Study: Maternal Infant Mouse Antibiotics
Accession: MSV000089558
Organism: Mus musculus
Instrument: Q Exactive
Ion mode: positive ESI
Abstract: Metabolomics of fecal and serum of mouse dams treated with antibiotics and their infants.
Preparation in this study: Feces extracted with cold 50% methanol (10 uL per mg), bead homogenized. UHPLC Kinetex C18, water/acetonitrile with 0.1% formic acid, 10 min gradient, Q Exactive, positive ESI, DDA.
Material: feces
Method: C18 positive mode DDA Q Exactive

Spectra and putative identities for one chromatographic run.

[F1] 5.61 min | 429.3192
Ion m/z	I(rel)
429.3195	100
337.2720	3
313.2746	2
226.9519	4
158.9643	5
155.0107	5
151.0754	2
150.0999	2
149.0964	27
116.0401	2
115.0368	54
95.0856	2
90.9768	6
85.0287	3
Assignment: Ion C22H46NaO6+, likely [M+Na]+ of C22H46O6; structure open. (p = 0.91).
Peak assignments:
85.0287 = C4H5O2+
115.0368 = C3H8NaO3+
149.0964 = C10H13O+
313.2746 = C19H37O3+ loss of C3H9NaO3
337.2720 = C19H38NaO3+ loss of C3H8O3
429.3195 = C22H46NaO6+ precursor

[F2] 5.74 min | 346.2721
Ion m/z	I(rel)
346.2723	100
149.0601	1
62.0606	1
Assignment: [M+Na]+ of NAE 18:2, C20H37NO2. This ion alone may not settle the call. (p = 0.93).
Peak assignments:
62.0606 = C2H8NO+
346.2723 = C20H37NNaO2+ precursor

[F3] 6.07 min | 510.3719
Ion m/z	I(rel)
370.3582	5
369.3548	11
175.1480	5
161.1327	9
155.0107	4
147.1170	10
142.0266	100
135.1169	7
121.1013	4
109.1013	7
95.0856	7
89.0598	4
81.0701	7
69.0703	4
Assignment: C29H52NO4P, [M+H]+, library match (level 2). SMILES C(C)(C)CCCC(C)C1CCC2C3CC=C4CC(OP(=O)(O)OCCN)CCC4(C)C3CCC12C.
Peak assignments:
69.0703 = C5H9+
81.0701 = C6H9+
95.0856 = C7H11+
109.1013 = C8H13+
121.1013 = C9H13+
135.1169 = C10H15+
142.0266 = C2H9NO4P+
147.1170 = C11H15+
161.1327 = C12H17+
175.1480 = C13H19+

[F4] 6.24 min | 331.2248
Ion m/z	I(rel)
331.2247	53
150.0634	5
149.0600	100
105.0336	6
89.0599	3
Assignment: Ion formula C19H32NaO3+; adduct and structure open. This ion alone may not settle the call. (p = 0.92).
Peak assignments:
105.0336 = C7H5O+
149.0600 = C9H9O2+ loss of C10H23NaO
331.2247 = C19H32NaO3+ precursor

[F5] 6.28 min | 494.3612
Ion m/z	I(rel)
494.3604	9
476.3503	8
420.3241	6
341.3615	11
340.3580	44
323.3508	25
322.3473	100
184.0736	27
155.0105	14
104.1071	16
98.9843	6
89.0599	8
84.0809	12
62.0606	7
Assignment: Ion C25H53NO6P+, likely [M+H]+ of C25H52NO6P; structure open. Likely class: Glycerophospholipids. (p = 0.94).
Peak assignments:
62.0606 = C2H8NO+
84.0809 = C5H10N+
98.9843 = H4O4P+
104.1071 = C5H14NO+
155.0105 = C3H8O5P+
184.0736 = C5H15NO4P+
322.3473 = C22H44N+ loss of C3H9O6P
340.3580 = C22H46NO+ loss of C3H7O5P
420.3241 = C22H47NO4P+ loss of C3H6O2
476.3503 = C25H51NO5P+ loss of H2O
494.3604 = C25H53NO6P+ precursor

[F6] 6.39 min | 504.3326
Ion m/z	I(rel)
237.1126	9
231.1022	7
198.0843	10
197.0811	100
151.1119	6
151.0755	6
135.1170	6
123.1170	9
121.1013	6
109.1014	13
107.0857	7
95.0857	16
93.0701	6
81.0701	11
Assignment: Ion formula C29H46NO6+; adduct and structure open. (p = 0.92).
Peak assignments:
81.0701 = C6H9+
93.0701 = C7H9+
95.0857 = C7H11+
107.0857 = C8H11+
109.1014 = C8H13+
121.1013 = C9H13+
123.1170 = C9H15+
135.1170 = C10H15+
151.0755 = C9H11O2+
151.1119 = C10H15O+
197.0811 = C10H13O4+
231.1022 = C14H15O3+
237.1126 = C13H17O4+

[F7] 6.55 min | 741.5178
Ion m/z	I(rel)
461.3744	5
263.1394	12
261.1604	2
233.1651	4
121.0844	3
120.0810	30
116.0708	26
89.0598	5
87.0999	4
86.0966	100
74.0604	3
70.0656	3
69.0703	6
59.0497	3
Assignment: Ion C42H69N4O7+, likely [M+H]+ of C42H68N4O7; structure open. (p = 0.94).
Peak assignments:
69.0703 = C5H9+
86.0966 = C5H12N+
116.0708 = C5H10NO2+
120.0810 = C8H10N+
233.1651 = C14H21N2O+
263.1394 = C14H19N2O3+
461.3744 = C28H49N2O3+

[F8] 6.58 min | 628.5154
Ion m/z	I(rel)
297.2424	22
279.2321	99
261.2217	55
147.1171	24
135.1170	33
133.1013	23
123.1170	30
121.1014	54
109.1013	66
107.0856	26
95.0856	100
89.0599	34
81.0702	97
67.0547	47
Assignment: Ion C36H70NO7+, likely [M+NH4]+ of C36H66O7; structure open. (p = 0.92).
Peak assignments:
67.0547 = C5H7+
81.0702 = C6H9+
95.0856 = C7H11+
107.0856 = C8H11+
109.1013 = C8H13+
121.1014 = C9H13+
123.1170 = C9H15+
133.1013 = C10H13+
135.1170 = C10H15+
147.1171 = C11H15+
261.2217 = C18H29O+
279.2321 = C18H31O2+
297.2424 = C18H33O3+

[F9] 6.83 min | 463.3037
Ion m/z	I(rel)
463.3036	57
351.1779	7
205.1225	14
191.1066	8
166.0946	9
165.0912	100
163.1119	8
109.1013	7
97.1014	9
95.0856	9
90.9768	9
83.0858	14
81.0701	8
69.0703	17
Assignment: Ion formula C25H44NaO6+; adduct and structure open. This ion alone may not settle the call. (p = 0.91).
Peak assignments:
69.0703 = C5H9+
81.0701 = C6H9+
83.0858 = C6H11+
95.0856 = C7H11+
97.1014 = C7H13+
109.1013 = C8H13+
163.1119 = C11H15O+
165.0912 = C10H13O2+
191.1066 = C12H15O2+
205.1225 = C13H17O2+
351.1779 = C17H28NaO6+ loss of C8H16
463.3036 = C25H44NaO6+ precursor

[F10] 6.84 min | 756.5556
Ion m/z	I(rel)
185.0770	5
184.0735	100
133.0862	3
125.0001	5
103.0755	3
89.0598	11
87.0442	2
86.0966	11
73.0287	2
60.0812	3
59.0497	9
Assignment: Fragments are those of a phosphatidylcholine. Mass fits PC 34:3, C42H78NO8P, as [M+H]+.
Peak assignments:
59.0497 = C3H7O+
86.0966 = C5H12N+
125.0001 = C2H6O4P+
184.0735 = C5H15NO4P+

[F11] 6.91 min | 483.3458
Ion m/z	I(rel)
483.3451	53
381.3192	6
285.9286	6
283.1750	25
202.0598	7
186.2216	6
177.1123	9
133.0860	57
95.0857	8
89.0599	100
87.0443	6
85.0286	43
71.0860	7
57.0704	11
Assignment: Ion formula C29H48NaO4+; adduct and structure open. Likely class: Prenol lipids. This ion alone may not settle the call. (p = 0.91).
Peak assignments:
57.0704 = C4H9+
71.0860 = C5H11+
85.0286 = C4H5O2+
87.0443 = C4H7O2+
95.0857 = C7H11+
483.3451 = C29H48NaO4+ precursor

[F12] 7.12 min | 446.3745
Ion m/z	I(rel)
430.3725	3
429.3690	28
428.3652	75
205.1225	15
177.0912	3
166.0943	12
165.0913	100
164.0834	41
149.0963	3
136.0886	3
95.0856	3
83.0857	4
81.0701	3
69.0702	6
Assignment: Best formula C27H47N3O2 as [M+H]+; not identified further.
Peak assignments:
69.0702 = C5H9+
164.0834 = C10H12O2+•
165.0913 = C10H13O2+
205.1225 = C13H17O2+
428.3652 = C27H46N3O+ loss of H2O

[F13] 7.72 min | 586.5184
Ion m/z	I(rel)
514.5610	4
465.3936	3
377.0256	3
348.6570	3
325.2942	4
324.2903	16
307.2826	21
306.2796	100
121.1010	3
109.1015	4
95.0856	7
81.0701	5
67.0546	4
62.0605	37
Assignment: Ion C38H68NO3+, likely [M+H]+ of C38H67NO3; structure open. Likely class: Fatty Acyls. (p = 0.92).
Peak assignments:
62.0605 = C2H8NO+
81.0701 = C6H9+
95.0856 = C7H11+
109.1015 = C8H13+
306.2796 = C20H36NO+
324.2903 = C20H38NO2+
Ranked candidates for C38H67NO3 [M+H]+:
0.17 CCCCCC=CCC=CCCCCCCCC(=O)NCCOC(=O)CCCCCCCC=CCC=CCCCCC (in silico)
0.14 CCCCCC=CCC=CCCCCCCCC(=O)N(CCO)C(=O)CCCCCCCC=CCC=CCCCCC
0.69 something else

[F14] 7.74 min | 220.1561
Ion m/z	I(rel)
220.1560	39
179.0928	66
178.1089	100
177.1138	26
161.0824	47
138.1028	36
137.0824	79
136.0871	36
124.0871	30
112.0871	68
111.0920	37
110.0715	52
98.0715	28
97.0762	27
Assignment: Ion formula probably C11H18N5+. (p = 0.52).
Peak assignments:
97.0762 = C5H9N2+ loss of C6H9N3
98.0715 = C4H8N3+ loss of C7H10N2
110.0715 = C5H8N3+ loss of C6H10N2
111.0920 = C6H11N2+ loss of C5H7N3
112.0871 = C5H10N3+ loss of C6H8N2
124.0871 = C6H10N3+ loss of C5H8N2
136.0871 = C7H10N3+ loss of C4H8N2
137.0824 = C6H9N4+ loss of C5H9N
138.1028 = C7H12N3+ loss of C4H6N2
161.0824 = C8H9N4+ loss of C3H9N
178.1089 = C8H12N5+ loss of C3H6
220.1560 = C11H18N5+ precursor

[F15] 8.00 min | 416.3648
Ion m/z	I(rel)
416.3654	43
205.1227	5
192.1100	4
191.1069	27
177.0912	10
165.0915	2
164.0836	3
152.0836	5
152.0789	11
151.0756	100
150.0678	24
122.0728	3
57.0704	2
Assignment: Unassigned.

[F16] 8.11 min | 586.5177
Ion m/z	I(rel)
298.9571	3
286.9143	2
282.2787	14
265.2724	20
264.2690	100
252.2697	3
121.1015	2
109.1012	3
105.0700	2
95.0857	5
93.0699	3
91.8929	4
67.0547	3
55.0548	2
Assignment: Ion C38H68NO3+, likely [M+H]+ of C38H67NO3; structure open. (p = 0.93).
Peak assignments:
95.0857 = C7H11+
264.2690 = C18H34N+
282.2787 = C18H36NO+

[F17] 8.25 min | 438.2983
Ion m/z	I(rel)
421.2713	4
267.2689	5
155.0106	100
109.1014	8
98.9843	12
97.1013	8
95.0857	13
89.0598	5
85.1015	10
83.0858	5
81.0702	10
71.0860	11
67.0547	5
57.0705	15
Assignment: Ion formula C21H45NO6P+; adduct and structure open. (p = 0.99).
Peak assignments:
57.0705 = C4H9+
67.0547 = C5H7+
71.0860 = C5H11+
81.0702 = C6H9+
83.0858 = C6H11+
85.1015 = C6H13+
95.0857 = C7H11+
97.1013 = C7H13+
98.9843 = H4O4P+
109.1014 = C8H13+
155.0106 = C3H8O5P+
267.2689 = C18H35O+ loss of C3H10NO5P
421.2713 = C21H42O6P+ loss of NH3
Ranked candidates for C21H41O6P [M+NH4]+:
0.45 CPA(18:0/0:0), CCCCCCCCCCCCCCCCCC(=O)OCC1COP(=O)(O)O1
0.03 CCCCCCCC=CCCCCCCCCC1OCC(COP(=O)(O)O)O1
0.52 something else
